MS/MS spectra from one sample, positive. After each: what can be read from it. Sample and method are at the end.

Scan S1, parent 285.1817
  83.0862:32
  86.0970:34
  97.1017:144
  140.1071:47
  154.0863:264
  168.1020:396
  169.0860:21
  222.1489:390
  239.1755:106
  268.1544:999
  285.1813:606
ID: Ion C14H25N2O4+, likely [M+H]+ of C14H24N2O4; structure open. Likely class: Carboxylic acids and derivatives. Confidence 0.76. Retention 181 s.
Peak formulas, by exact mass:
  m/z 285.1813 precursor
  m/z 268.1544 C14H22NO4+ (NH3 lost)
  m/z 239.1755 C13H23N2O2+ (CH2O2 lost)
  m/z 222.1489 C13H20NO2+ (CH5NO2 lost)
  m/z 168.1020 C9H14NO2+ (C5H11NO2 lost)
  m/z 154.0863 C8H12NO2+ (C6H13NO2 lost)
  m/z 140.1071 C8H14NO+ (C6H11NO3 lost)
  m/z 97.1017 C7H13+ (C7H12N2O4 lost)

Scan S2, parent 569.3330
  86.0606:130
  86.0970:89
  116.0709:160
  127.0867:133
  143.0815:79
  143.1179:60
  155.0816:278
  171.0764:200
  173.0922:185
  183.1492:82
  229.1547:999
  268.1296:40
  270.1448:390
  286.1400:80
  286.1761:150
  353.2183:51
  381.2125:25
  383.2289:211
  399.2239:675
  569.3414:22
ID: Ion C26H45N6O8+, likely [M+H]+ of C26H44N6O8; structure open. Confidence 0.96. Retention 183 s.
Peak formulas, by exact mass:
  m/z 399.2239 C18H31N4O6+ (C8H14N2O2 lost)
  m/z 383.2289 C18H31N4O5+ (C8H14N2O3 lost)
  m/z 286.1761 C13H24N3O4+
  m/z 286.1400 C12H20N3O5+
  m/z 270.1448 C12H20N3O4+
  m/z 268.1296 C12H18N3O4+
  m/z 229.1547 C11H21N2O3+
  m/z 183.1492 C10H19N2O+
  m/z 173.0922 C7H13N2O3+
  m/z 171.0764 C7H11N2O3+
  m/z 155.0816 C7H11N2O2+
  m/z 143.1179 C7H15N2O+
  m/z 143.0815 C6H11N2O2+
  m/z 127.0867 C6H11N2O+
  m/z 116.0709 C5H10NO2+
  m/z 86.0970 C5H12N+
  m/z 86.0606 C4H8NO+

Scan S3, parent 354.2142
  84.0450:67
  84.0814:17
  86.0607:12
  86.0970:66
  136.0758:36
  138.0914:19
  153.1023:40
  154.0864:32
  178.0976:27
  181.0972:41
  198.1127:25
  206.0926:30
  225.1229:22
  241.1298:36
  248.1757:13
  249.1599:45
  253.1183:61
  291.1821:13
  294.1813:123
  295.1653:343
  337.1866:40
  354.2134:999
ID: Composition C16H28N5O4+; not identified further. Likely class: Carboxylic acids and derivatives. Confidence 0.93. Retention 184 s.
Peak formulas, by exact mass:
  m/z 354.2134 precursor
  m/z 337.1866 C16H25N4O4+ (NH3 lost)
  m/z 295.1653 C15H23N2O4+ (CH5N3 lost)
  m/z 294.1813 C15H24N3O3+ (CH4N2O lost)
  m/z 253.1183 C12H17N2O4+ (C4H11N3 lost)
  m/z 249.1599 C14H21N2O2+ (C2H7N3O2 lost)
  m/z 241.1298 C10H17N4O3+ (C6H11NO lost)
  m/z 225.1229 C11H17N2O3+ (C5H11N3O lost)
  m/z 206.0926 C10H12N3O2+ (C6H16N2O2 lost)
  m/z 198.1127 C10H16NO3+ (C6H12N4O lost)
  m/z 181.0972 C9H13N2O2+ (C7H15N3O2 lost)
  m/z 178.0976 C9H12N3O+ (C7H16N2O3 lost)
  m/z 154.0864 C8H12NO2+
  m/z 153.1023 C8H13N2O+
  m/z 138.0914 C8H12NO+
  m/z 136.0758 C8H10NO+
  m/z 86.0970 C5H12N+
  m/z 84.0814 C5H10N+
  m/z 84.0450 C4H6NO+

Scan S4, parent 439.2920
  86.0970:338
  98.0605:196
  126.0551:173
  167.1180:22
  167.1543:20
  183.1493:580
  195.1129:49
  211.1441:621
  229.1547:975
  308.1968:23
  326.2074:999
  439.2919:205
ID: Ion C22H39N4O5+, likely [M+H]+ of C22H38N4O5; structure open. Likely class: Polypeptides. Confidence 0.98. Retention 186 s.
Ranked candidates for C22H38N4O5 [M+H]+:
  CC(C)CC(N)C(=O)N1CCCC1C(=O)N1CCCC1C(=O)NC(CC(C)C)C(=O)O 9%
  CCC(C)C(N)C(=O)N1CCCC1C(=O)N1CCCC1C(=O)NC(CC(C)C)C(=O)O (in silico) 7%
  CCC(C)C(NC(=O)C1CCCN1C(=O)C1CCCN1C(=O)C(N)CC(C)C)C(=O)O (in silico) 4%
  CCC(C)C(N)C(=O)N1CCCC1C(=O)N1CCCC1C(=O)NC(C(=O)O)C(C)CC (in silico) 4%
  other 76%
Peak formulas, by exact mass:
  m/z 439.2919 precursor
  m/z 326.2074 C16H28N3O4+ (C6H11NO lost)
  m/z 229.1547 C11H21N2O3+
  m/z 211.1441 C11H19N2O2+
  m/z 195.1129 C10H15N2O2+
  m/z 183.1493 C10H19N2O+
  m/z 126.0551 C6H8NO2+
  m/z 98.0605 C5H8NO+
  m/z 86.0970 C5H12N+

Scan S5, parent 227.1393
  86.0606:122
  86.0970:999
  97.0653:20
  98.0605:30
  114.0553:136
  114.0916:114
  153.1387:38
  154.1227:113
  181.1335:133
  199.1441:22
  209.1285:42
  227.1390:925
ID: Ion C11H19N2O3+, likely [M+H]+ of C11H18N2O3; structure open. Likely class: Carboxylic acids and derivatives. Confidence 0.86. Retention 191 s.
Ranked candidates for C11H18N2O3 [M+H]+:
  cyclo(L-Leu-L-4-Hyp), CC(C)CC1NC(=O)C2CC(O)CN2C1=O 15%
  CC(C)CC1NC(=O)C2C(O)CCN2C1=O 11%
  CCC(C)C1NC(=O)C2CC(O)CN2C1=O 6%
  CCC(C)C1NC(=O)C2C(O)CCN2C1=O 4%
  CC(C)CC1N=C(O)C2CCC(O)N2C1=O 3%
  other 61%
Peak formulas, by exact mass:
  m/z 227.1390 precursor
  m/z 209.1285 C11H17N2O2+ (H2O lost)
  m/z 181.1335 C10H17N2O+ (CH2O2 lost)
  m/z 154.1227 C9H16NO+ (C2H3NO2 lost)
  m/z 114.0916 C6H12NO+ (C5H7NO2 lost)
  m/z 114.0553 C5H8NO2+ (C6H11NO lost)
  m/z 86.0970 C5H12N+ (C6H7NO3 lost)
  m/z 86.0606 C4H8NO+ (C7H11NO2 lost)

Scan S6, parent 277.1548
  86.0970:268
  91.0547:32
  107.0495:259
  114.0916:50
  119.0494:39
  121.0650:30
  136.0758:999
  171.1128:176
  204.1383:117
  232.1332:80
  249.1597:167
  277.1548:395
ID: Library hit: Cyclo(Tyr-Leu); C15H20N2O3; [M+H]+; CC(C)CC1NC(=O)C(Cc2ccc(O)cc2)NC1=O. Isomers are not excluded. Compound class: Organic acids and derivatives > Carboxylic acids and derivatives. Retention 191 s.
Peak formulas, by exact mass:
  m/z 277.1548 precursor
  m/z 249.1597 C14H21N2O2+ (CO lost)
  m/z 232.1332 C14H18NO2+ (CH3NO lost)
  m/z 204.1383 C13H18NO+ (C2H3NO2 lost)
  m/z 171.1128 C8H15N2O2+ (C7H6O lost)
  m/z 136.0758 C8H10NO+ (C7H11NO2 lost)
  m/z 121.0650 C8H9O+ (C7H12N2O2 lost)
  m/z 119.0494 C8H7O+ (C7H14N2O2 lost)
  m/z 114.0916 C6H12NO+ (C9H9NO2 lost)
  m/z 107.0495 C7H7O+ (C8H14N2O2 lost)
  m/z 91.0547 C7H7+ (C8H14N2O3 lost)
  m/z 86.0970 C5H12N+ (C10H9NO3 lost)

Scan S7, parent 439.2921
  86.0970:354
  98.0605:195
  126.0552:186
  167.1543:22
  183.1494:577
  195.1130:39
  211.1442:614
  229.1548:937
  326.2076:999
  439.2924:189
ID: Ion C22H39N4O5+, likely [M+H]+ of C22H38N4O5; structure open. Likely class: Polypeptides. Confidence 0.97. Retention 191 s.
Ranked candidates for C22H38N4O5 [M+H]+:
  CC(C)CC(N)C(=O)N1CCCC1C(=O)N1CCCC1C(=O)NC(CC(C)C)C(=O)O 9%
  CCC(C)C(N)C(=O)N1CCCC1C(=O)N1CCCC1C(=O)NC(CC(C)C)C(=O)O (in silico) 7%
  CCC(C)C(NC(=O)C1CCCN1C(=O)C1CCCN1C(=O)C(N)CC(C)C)C(=O)O (in silico) 4%
  CCC(C)C(N)C(=O)N1CCCC1C(=O)N1CCCC1C(=O)NC(C(=O)O)C(C)CC (in silico) 4%
  other 76%
Peak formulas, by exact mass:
  m/z 439.2924 precursor
  m/z 326.2076 C16H28N3O4+ (C6H11NO lost)
  m/z 229.1548 C11H21N2O3+
  m/z 211.1442 C11H19N2O2+
  m/z 183.1494 C10H19N2O+
  m/z 126.0552 C6H8NO2+
  m/z 98.0605 C5H8NO+
  m/z 86.0970 C5H12N+

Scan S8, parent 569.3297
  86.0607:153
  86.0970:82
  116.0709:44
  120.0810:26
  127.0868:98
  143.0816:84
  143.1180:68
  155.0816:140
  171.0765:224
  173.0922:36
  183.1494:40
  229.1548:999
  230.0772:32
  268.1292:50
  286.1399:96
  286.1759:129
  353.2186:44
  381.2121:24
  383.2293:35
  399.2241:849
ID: Ion C26H45N6O8+, likely [M+H]+ of C26H44N6O8; structure open. Confidence 0.96. Retention 192 s.
Peak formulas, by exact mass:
  m/z 399.2241 C18H31N4O6+ (C8H14N2O2 lost)
  m/z 286.1759 C13H24N3O4+
  m/z 286.1399 C12H20N3O5+
  m/z 268.1292 C12H18N3O4+
  m/z 229.1548 C11H21N2O3+
  m/z 171.0765 C7H11N2O3+
  m/z 155.0816 C7H11N2O2+
  m/z 143.1180 C7H15N2O+
  m/z 143.0816 C6H11N2O2+
  m/z 127.0868 C6H11N2O+
  m/z 116.0709 C5H10NO2+
  m/z 86.0970 C5H12N+
  m/z 86.0607 C4H8NO+

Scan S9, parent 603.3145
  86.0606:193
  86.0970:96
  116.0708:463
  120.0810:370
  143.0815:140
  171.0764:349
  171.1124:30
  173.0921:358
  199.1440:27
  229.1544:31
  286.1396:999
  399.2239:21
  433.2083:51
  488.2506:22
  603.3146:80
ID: Ion C29H43N6O8+, likely [M+H]+ of C29H42N6O8; structure open. Confidence 0.98. Retention 195 s.
Peak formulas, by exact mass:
  m/z 603.3146 precursor
  m/z 433.2083 C21H29N4O6+ (C8H14N2O2 lost)
  m/z 286.1396 C12H20N3O5+
  m/z 173.0921 C7H13N2O3+
  m/z 171.0764 C7H11N2O3+
  m/z 143.0815 C6H11N2O2+
  m/z 120.0810 C8H10N+
  m/z 116.0708 C5H10NO2+
  m/z 86.0970 C5H12N+
  m/z 86.0606 C4H8NO+

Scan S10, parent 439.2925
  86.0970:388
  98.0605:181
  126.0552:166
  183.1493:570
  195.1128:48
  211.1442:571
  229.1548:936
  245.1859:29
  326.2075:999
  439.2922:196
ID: Ion C22H39N4O5+, likely [M+H]+ of C22H38N4O5; structure open. Likely class: Polypeptides. Confidence 0.97. Retention 197 s.
Ranked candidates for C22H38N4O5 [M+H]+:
  CC(C)CC(N)C(=O)N1CCCC1C(=O)N1CCCC1C(=O)NC(CC(C)C)C(=O)O 9%
  CCC(C)C(N)C(=O)N1CCCC1C(=O)N1CCCC1C(=O)NC(CC(C)C)C(=O)O (in silico) 7%
  CCC(C)C(NC(=O)C1CCCN1C(=O)C1CCCN1C(=O)C(N)CC(C)C)C(=O)O (in silico) 4%
  CCC(C)C(N)C(=O)N1CCCC1C(=O)N1CCCC1C(=O)NC(C(=O)O)C(C)CC (in silico) 4%
  other 76%
Peak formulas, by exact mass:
  m/z 439.2922 precursor
  m/z 326.2075 C16H28N3O4+ (C6H11NO lost)
  m/z 229.1548 C11H21N2O3+
  m/z 211.1442 C11H19N2O2+
  m/z 195.1128 C10H15N2O2+
  m/z 183.1493 C10H19N2O+
  m/z 126.0552 C6H8NO2+
  m/z 98.0605 C5H8NO+
  m/z 86.0970 C5H12N+

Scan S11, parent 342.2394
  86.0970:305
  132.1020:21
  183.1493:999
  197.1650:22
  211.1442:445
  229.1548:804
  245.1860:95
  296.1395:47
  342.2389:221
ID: Formula C17H31N3O4, ion [M+H]+. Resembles diprotin A (CCC(C)C(N)C(=O)N1CCCC1C(=O)NC(C(=O)O)C(C)CC) but not peak for peak; possibly an isomer. Belongs to Organic acids and derivatives / Carboxylic acids and derivatives. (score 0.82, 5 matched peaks). Retention 202 s.
Peak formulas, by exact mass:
  m/z 342.2389 precursor
  m/z 229.1548 C11H21N2O3+ (C6H11NO lost)
  m/z 211.1442 C11H19N2O2+ (C6H13NO2 lost)
  m/z 183.1493 C10H19N2O+ (C7H13NO3 lost)
  m/z 132.1020 C6H14NO2+
  m/z 86.0970 C5H12N+

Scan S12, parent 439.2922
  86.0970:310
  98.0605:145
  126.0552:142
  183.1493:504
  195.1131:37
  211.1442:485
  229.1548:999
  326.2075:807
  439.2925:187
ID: Ion C22H39N4O5+, likely [M+H]+ of C22H38N4O5; structure open. Likely class: Polypeptides. Confidence 0.97. Retention 202 s.
Ranked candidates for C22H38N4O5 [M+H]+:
  CC(C)CC(N)C(=O)N1CCCC1C(=O)N1CCCC1C(=O)NC(CC(C)C)C(=O)O 9%
  CCC(C)C(N)C(=O)N1CCCC1C(=O)N1CCCC1C(=O)NC(CC(C)C)C(=O)O (in silico) 7%
  CCC(C)C(NC(=O)C1CCCN1C(=O)C1CCCN1C(=O)C(N)CC(C)C)C(=O)O (in silico) 4%
  CCC(C)C(N)C(=O)N1CCCC1C(=O)N1CCCC1C(=O)NC(C(=O)O)C(C)CC (in silico) 4%
  other 76%
Peak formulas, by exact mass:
  m/z 439.2925 precursor
  m/z 326.2075 C16H28N3O4+ (C6H11NO lost)
  m/z 229.1548 C11H21N2O3+
  m/z 211.1442 C11H19N2O2+
  m/z 183.1493 C10H19N2O+
  m/z 126.0552 C6H8NO2+
  m/z 98.0605 C5H8NO+
  m/z 86.0970 C5H12N+

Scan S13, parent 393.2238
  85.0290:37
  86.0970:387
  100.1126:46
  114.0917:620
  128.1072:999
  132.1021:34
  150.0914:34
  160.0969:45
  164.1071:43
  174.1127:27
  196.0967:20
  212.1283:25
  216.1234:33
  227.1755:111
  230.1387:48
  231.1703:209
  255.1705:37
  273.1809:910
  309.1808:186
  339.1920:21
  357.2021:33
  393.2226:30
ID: Ion formula probably C17H33N2O8+. Confidence 0.74. Retention 203 s.
Peak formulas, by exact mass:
  m/z 393.2226 precursor
  m/z 309.1808 C16H25N2O4+ (CH8O4 lost)
  m/z 273.1809 C13H25N2O4+ (C4H8O4 lost)
  m/z 231.1703 C11H23N2O3+ (C6H10O5 lost)
  m/z 230.1387 C11H20NO4+ (C6H13NO4 lost)
  m/z 227.1755 C12H23N2O2+ (C5H10O6 lost)
  m/z 164.1071 C10H14NO+
  m/z 160.0969 C7H14NO3+
  m/z 128.1072 C7H14NO+
  m/z 114.0917 C6H12NO+
  m/z 100.1126 C6H14N+
  m/z 86.0970 C5H12N+

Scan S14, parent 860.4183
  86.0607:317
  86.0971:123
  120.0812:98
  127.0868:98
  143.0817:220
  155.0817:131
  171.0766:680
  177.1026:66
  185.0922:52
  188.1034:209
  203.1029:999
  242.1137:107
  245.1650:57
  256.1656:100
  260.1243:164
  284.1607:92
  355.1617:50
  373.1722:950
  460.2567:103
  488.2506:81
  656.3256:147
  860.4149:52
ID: Ion C39H58N9O13+, likely [M+H]+ of C39H57N9O13; structure open. Likely class: Polypeptides. Confidence 0.93. Retention 207 s.
Peak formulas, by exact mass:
  m/z 860.4149 precursor
  m/z 284.1607 C13H22N3O4+
  m/z 260.1243 C10H18N3O5+
  m/z 256.1656 C12H22N3O3+
  m/z 245.1650 C15H21N2O+
  m/z 242.1137 C10H16N3O4+
  m/z 203.1029 C8H15N2O4+
  m/z 188.1034 C7H14N3O3+
  m/z 185.0922 C8H13N2O3+
  m/z 177.1026 C10H13N2O+
  m/z 171.0766 C7H11N2O3+
  m/z 155.0817 C7H11N2O2+
  m/z 143.0817 C6H11N2O2+
  m/z 127.0868 C6H11N2O+
  m/z 120.0812 C8H10N+
  m/z 86.0971 C5H12N+
  m/z 86.0607 C4H8NO+

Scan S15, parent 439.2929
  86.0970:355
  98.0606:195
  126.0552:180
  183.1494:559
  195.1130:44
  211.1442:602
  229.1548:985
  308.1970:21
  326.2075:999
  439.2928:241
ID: Ion C22H39N4O5+, likely [M+H]+ of C22H38N4O5; structure open. Likely class: Polypeptides. Confidence 1.00. Retention 208 s.
Ranked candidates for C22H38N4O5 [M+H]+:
  CC(C)CC(N)C(=O)N1CCCC1C(=O)N1CCCC1C(=O)NC(CC(C)C)C(=O)O 12%
  CCC(C)C(NC(=O)C1CCCN1C(=O)C1CCCN1C(=O)C(N)CC(C)C)C(=O)O (in silico) 7%
  CCC(C)C(N)C(=O)N1CCCC1C(=O)N1CCCC1C(=O)NC(C(=O)O)C(C)CC (in silico) 4%
  other 77%
Peak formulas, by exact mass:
  m/z 439.2928 precursor
  m/z 326.2075 C16H28N3O4+ (C6H11NO lost)
  m/z 229.1548 C11H21N2O3+
  m/z 211.1442 C11H19N2O2+
  m/z 195.1130 C10H15N2O2+
  m/z 183.1494 C10H19N2O+
  m/z 126.0552 C6H8NO2+
  m/z 98.0606 C5H8NO+
  m/z 86.0970 C5H12N+

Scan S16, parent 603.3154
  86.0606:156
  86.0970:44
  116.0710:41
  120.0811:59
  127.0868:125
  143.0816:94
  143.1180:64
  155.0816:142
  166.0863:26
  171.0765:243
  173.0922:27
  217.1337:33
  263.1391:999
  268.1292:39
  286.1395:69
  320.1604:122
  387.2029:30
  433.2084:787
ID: Ion C29H43N6O8+, likely [M+H]+ of C29H42N6O8; structure open. Likely class: Carboxylic acids and derivatives. Confidence 0.99. Retention 212 s.
Peak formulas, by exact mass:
  m/z 433.2084 C21H29N4O6+ (C8H14N2O2 lost)
  m/z 320.1604 C16H22N3O4+
  m/z 286.1395 C12H20N3O5+
  m/z 263.1391 C14H19N2O3+
  m/z 171.0765 C7H11N2O3+
  m/z 155.0816 C7H11N2O2+
  m/z 143.1180 C7H15N2O+
  m/z 143.0816 C6H11N2O2+
  m/z 127.0868 C6H11N2O+
  m/z 120.0811 C8H10N+
  m/z 116.0710 C5H10NO2+
  m/z 86.0970 C5H12N+
  m/z 86.0606 C4H8NO+

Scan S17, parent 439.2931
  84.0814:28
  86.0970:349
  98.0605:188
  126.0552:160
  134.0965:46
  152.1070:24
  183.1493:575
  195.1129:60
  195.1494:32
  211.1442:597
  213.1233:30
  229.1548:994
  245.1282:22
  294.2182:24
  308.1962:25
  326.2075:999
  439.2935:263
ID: Ion C22H39N4O5+, likely [M+H]+ of C22H38N4O5; structure open. Likely class: Polypeptides. Confidence 0.97. Retention 214 s.
Ranked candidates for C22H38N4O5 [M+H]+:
  CC(C)CC(N)C(=O)N1CCCC1C(=O)N1CCCC1C(=O)NC(CC(C)C)C(=O)O 9%
  CCC(C)C(N)C(=O)N1CCCC1C(=O)N1CCCC1C(=O)NC(CC(C)C)C(=O)O (in silico) 7%
  CCC(C)C(NC(=O)C1CCCN1C(=O)C1CCCN1C(=O)C(N)CC(C)C)C(=O)O (in silico) 4%
  CCC(C)C(N)C(=O)N1CCCC1C(=O)N1CCCC1C(=O)NC(C(=O)O)C(C)CC (in silico) 4%
  other 76%
Peak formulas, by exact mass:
  m/z 439.2935 precursor
  m/z 326.2075 C16H28N3O4+ (C6H11NO lost)
  m/z 229.1548 C11H21N2O3+
  m/z 211.1442 C11H19N2O2+
  m/z 195.1129 C10H15N2O2+
  m/z 183.1493 C10H19N2O+
  m/z 134.0965 C9H12N+
  m/z 126.0552 C6H8NO2+
  m/z 98.0605 C5H8NO+
  m/z 86.0970 C5H12N+

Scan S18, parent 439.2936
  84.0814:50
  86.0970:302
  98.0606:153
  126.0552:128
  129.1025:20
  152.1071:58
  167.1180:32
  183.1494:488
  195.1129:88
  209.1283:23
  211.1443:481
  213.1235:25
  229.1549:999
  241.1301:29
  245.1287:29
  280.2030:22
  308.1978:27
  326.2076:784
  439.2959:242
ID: Ion C22H39N4O5+, likely [M+H]+ of C22H38N4O5; structure open. Likely class: Polypeptides. Confidence 0.96. Retention 219 s.
Ranked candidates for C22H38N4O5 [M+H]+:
  CC(C)CC(N)C(=O)N1CCCC1C(=O)N1CCCC1C(=O)NC(CC(C)C)C(=O)O 9%
  CCC(C)C(N)C(=O)N1CCCC1C(=O)N1CCCC1C(=O)NC(CC(C)C)C(=O)O (in silico) 7%
  CCC(C)C(NC(=O)C1CCCN1C(=O)C1CCCN1C(=O)C(N)CC(C)C)C(=O)O (in silico) 4%
  CCC(C)C(N)C(=O)N1CCCC1C(=O)N1CCCC1C(=O)NC(C(=O)O)C(C)CC (in silico) 4%
  other 76%
Peak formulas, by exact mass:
  m/z 439.2959 precursor
  m/z 326.2076 C16H28N3O4+ (C6H11NO lost)
  m/z 229.1549 C11H21N2O3+
  m/z 211.1443 C11H19N2O2+
  m/z 195.1129 C10H15N2O2+
  m/z 183.1494 C10H19N2O+
  m/z 152.1071 C9H14NO+
  m/z 126.0552 C6H8NO2+
  m/z 98.0606 C5H8NO+
  m/z 86.0970 C5H12N+
  m/z 84.0814 C5H10N+

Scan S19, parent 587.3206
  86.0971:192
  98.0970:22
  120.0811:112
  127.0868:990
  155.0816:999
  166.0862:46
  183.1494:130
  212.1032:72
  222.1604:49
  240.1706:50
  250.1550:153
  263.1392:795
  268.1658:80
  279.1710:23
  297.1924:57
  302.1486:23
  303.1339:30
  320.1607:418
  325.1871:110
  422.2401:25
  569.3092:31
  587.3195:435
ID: Ion C29H43N6O7+, likely [M+H]+ of C29H42N6O7; structure open. Likely class: Polypeptides. Confidence 0.99. Retention 221 s.
Ranked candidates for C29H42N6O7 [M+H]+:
  CC(C)CC(NC(=O)C1CCCN1C(=O)CN)C(=O)NCC(=O)N1CCCC1C(=O)NC(Cc1ccccc1)C(=O)O (in silico) 12%
  other 88%
Peak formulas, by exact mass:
  m/z 587.3195 precursor
  m/z 325.1871 C15H25N4O4+
  m/z 320.1607 C16H22N3O4+
  m/z 268.1658 C13H22N3O3+
  m/z 263.1392 C14H19N2O3+
  m/z 250.1550 C13H20N3O2+
  m/z 240.1706 C12H22N3O2+
  m/z 222.1604 C12H20N3O+
  m/z 212.1032 C9H14N3O3+
  m/z 183.1494 C10H19N2O+
  m/z 166.0862 C9H12NO2+
  m/z 155.0816 C7H11N2O2+
  m/z 127.0868 C6H11N2O+
  m/z 120.0811 C8H10N+
  m/z 86.0971 C5H12N+

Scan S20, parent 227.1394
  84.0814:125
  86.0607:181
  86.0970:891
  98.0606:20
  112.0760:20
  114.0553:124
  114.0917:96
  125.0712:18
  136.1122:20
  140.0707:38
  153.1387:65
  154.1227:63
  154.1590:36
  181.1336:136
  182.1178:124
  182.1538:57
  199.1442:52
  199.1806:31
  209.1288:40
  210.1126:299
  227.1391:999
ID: Ion C11H19N2O3+, likely [M+H]+ of C11H18N2O3; structure open. Likely class: Carboxylic acids and derivatives. Confidence 0.84. Retention 223 s.
Ranked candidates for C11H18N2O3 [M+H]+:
  cyclo(L-Leu-L-4-Hyp), CC(C)CC1NC(=O)C2CC(O)CN2C1=O 15%
  CC(C)CC1NC(=O)C2C(O)CCN2C1=O 11%
  CCC(C)C1NC(=O)C2CC(O)CN2C1=O 6%
  CCC(C)C1NC(=O)C2C(O)CCN2C1=O 4%
  CC(C)CC1N=C(O)C2CCC(O)N2C1=O 3%
  other 61%
Peak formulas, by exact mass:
  m/z 227.1391 precursor
  m/z 210.1126 C11H16NO3+ (NH3 lost)
  m/z 209.1288 C11H17N2O2+ (H2O lost)
  m/z 199.1442 C10H19N2O2+ (CO lost)
  m/z 182.1178 C10H16NO2+ (CH3NO lost)
  m/z 181.1336 C10H17N2O+ (CH2O2 lost)
  m/z 154.1227 C9H16NO+ (C2H3NO2 lost)
  m/z 153.1387 C9H17N2+ (C2H2O3 lost)
  m/z 140.0707 C7H10NO2+ (C4H9NO lost)
  m/z 114.0917 C6H12NO+ (C5H7NO2 lost)
  m/z 114.0553 C5H8NO2+ (C6H11NO lost)
  m/z 86.0970 C5H12N+ (C6H7NO3 lost)
  m/z 86.0607 C4H8NO+ (C7H11NO2 lost)
  m/z 84.0814 C5H10N+ (C6H9NO3 lost)

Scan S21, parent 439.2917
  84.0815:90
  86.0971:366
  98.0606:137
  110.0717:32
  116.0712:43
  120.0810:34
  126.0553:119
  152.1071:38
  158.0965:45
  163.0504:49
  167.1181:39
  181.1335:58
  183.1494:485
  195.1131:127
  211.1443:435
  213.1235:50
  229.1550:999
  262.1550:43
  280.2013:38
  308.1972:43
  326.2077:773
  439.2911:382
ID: Ion C22H39N4O5+, likely [M+H]+ of C22H38N4O5; structure open. Likely class: Polypeptides. Confidence 0.98. Retention 225 s.
Ranked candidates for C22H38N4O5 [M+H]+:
  CC(C)CC(N)C(=O)N1CCCC1C(=O)N1CCCC1C(=O)NC(CC(C)C)C(=O)O 12%
  CCC(C)C(NC(=O)C1CCCN1C(=O)C1CCCN1C(=O)C(N)CC(C)C)C(=O)O (in silico) 7%
  CCC(C)C(N)C(=O)N1CCCC1C(=O)N1CCCC1C(=O)NC(C(=O)O)C(C)CC (in silico) 4%
  other 77%
Peak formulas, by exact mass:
  m/z 439.2911 precursor
  m/z 326.2077 C16H28N3O4+ (C6H11NO lost)
  m/z 308.1972 C16H26N3O3+ (C6H13NO2 lost)
  m/z 262.1550 C14H20N3O2+ (C8H19NO3 lost)
  m/z 229.1550 C11H21N2O3+
  m/z 213.1235 C10H17N2O3+
  m/z 211.1443 C11H19N2O2+
  m/z 195.1131 C10H15N2O2+
  m/z 183.1494 C10H19N2O+
  m/z 181.1335 C10H17N2O+
  m/z 163.0504 C8H7N2O2+
  m/z 158.0965 C11H12N+
  m/z 126.0553 C6H8NO2+
  m/z 116.0712 C5H10NO2+
  m/z 98.0606 C5H8NO+
  m/z 86.0971 C5H12N+
  m/z 84.0815 C5H10N+

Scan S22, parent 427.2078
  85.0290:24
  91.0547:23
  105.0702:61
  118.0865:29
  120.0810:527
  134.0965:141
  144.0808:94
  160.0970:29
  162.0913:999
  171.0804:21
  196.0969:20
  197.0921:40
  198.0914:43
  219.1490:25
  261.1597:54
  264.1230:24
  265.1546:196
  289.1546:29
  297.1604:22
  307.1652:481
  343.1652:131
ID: Ion C20H31N2O8+, likely [M+H]+ of C20H30N2O8; structure open. Likely class: Carboxylic acids and derivatives. Confidence 0.97. Retention 226 s.
Peak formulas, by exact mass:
  m/z 343.1652 C19H23N2O4+ (CH8O4 lost)
  m/z 307.1652 C16H23N2O4+ (C4H8O4 lost)
  m/z 265.1546 C14H21N2O3+ (C6H10O5 lost)
  m/z 261.1597 C15H21N2O2+ (C5H10O6 lost)
  m/z 198.0914 C13H12NO+
  m/z 197.0921 C9H13N2O3+
  m/z 162.0913 C10H12NO+
  m/z 144.0808 C10H10N+
  m/z 134.0965 C9H12N+
  m/z 120.0810 C8H10N+
  m/z 105.0702 C8H9+

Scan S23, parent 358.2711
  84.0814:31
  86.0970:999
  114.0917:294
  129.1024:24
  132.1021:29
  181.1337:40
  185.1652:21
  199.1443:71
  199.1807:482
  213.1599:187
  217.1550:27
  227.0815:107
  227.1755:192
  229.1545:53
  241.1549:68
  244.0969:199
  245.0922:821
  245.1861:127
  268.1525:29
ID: Ion C18H36N3O4+, likely [M+H]+ of C18H35N3O4; structure open. Confidence 0.94. Retention 228 s.
Peak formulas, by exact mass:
  m/z 245.1861 C12H25N2O3+ (C6H11NO lost)
  m/z 241.1549 C12H21N2O3+ (C6H15NO lost)
  m/z 229.1545 C11H21N2O3+ (C7H15NO lost)
  m/z 227.1755 C12H23N2O2+ (C6H13NO2 lost)
  m/z 213.1599 C11H21N2O2+ (C7H15NO2 lost)
  m/z 199.1807 C11H23N2O+ (C7H13NO3 lost)
  m/z 199.1443 C10H19N2O2+ (C8H17NO2 lost)
  m/z 114.0917 C6H12NO+
  m/z 86.0970 C5H12N+

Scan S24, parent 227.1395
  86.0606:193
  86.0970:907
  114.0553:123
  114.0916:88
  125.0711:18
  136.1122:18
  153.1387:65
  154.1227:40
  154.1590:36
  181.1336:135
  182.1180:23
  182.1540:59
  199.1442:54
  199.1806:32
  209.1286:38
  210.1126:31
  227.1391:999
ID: Ion C11H19N2O3+, likely [M+H]+ of C11H18N2O3; structure open. Likely class: Carboxylic acids and derivatives. Confidence 0.86. Retention 229 s.
Ranked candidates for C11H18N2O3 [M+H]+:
  cyclo(L-Leu-L-4-Hyp), CC(C)CC1NC(=O)C2CC(O)CN2C1=O 15%
  CC(C)CC1NC(=O)C2C(O)CCN2C1=O 11%
  CCC(C)C1NC(=O)C2CC(O)CN2C1=O 6%
  CCC(C)C1NC(=O)C2C(O)CCN2C1=O 4%
  CC(C)CC1N=C(O)C2CCC(O)N2C1=O 3%
  other 61%
Peak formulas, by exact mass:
  m/z 227.1391 precursor
  m/z 209.1286 C11H17N2O2+ (H2O lost)
  m/z 199.1442 C10H19N2O2+ (CO lost)
  m/z 181.1336 C10H17N2O+ (CH2O2 lost)
  m/z 154.1227 C9H16NO+ (C2H3NO2 lost)
  m/z 153.1387 C9H17N2+ (C2H2O3 lost)
  m/z 114.0916 C6H12NO+ (C5H7NO2 lost)
  m/z 114.0553 C5H8NO2+ (C6H11NO lost)
  m/z 86.0970 C5H12N+ (C6H7NO3 lost)
  m/z 86.0606 C4H8NO+ (C7H11NO2 lost)

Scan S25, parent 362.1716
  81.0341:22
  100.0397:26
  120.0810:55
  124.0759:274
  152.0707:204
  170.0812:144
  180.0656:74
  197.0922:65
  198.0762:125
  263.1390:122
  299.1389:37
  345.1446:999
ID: Composition C18H24N3O5+; not identified further. Likely class: Carboxylic acids and derivatives. Confidence 0.99. Retention 230 s.
Peak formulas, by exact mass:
  m/z 345.1446 C18H21N2O5+ (NH3 lost)
  m/z 263.1390 C14H19N2O3+ (C4H5NO2 lost)
  m/z 198.0762 C9H12NO4+ (C9H12N2O lost)
  m/z 197.0922 C9H13N2O3+ (C9H11NO2 lost)
  m/z 180.0656 C9H10NO3+ (C9H14N2O2 lost)
  m/z 170.0812 C8H12NO3+ (C10H12N2O2 lost)
  m/z 152.0707 C8H10NO2+
  m/z 124.0759 C7H10NO+
  m/z 120.0810 C8H10N+

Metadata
MS platform: Q Exactive
Run type: medium control
Extract: PPL SPE, not acidified
Medium: iron-supplemented medium
Method: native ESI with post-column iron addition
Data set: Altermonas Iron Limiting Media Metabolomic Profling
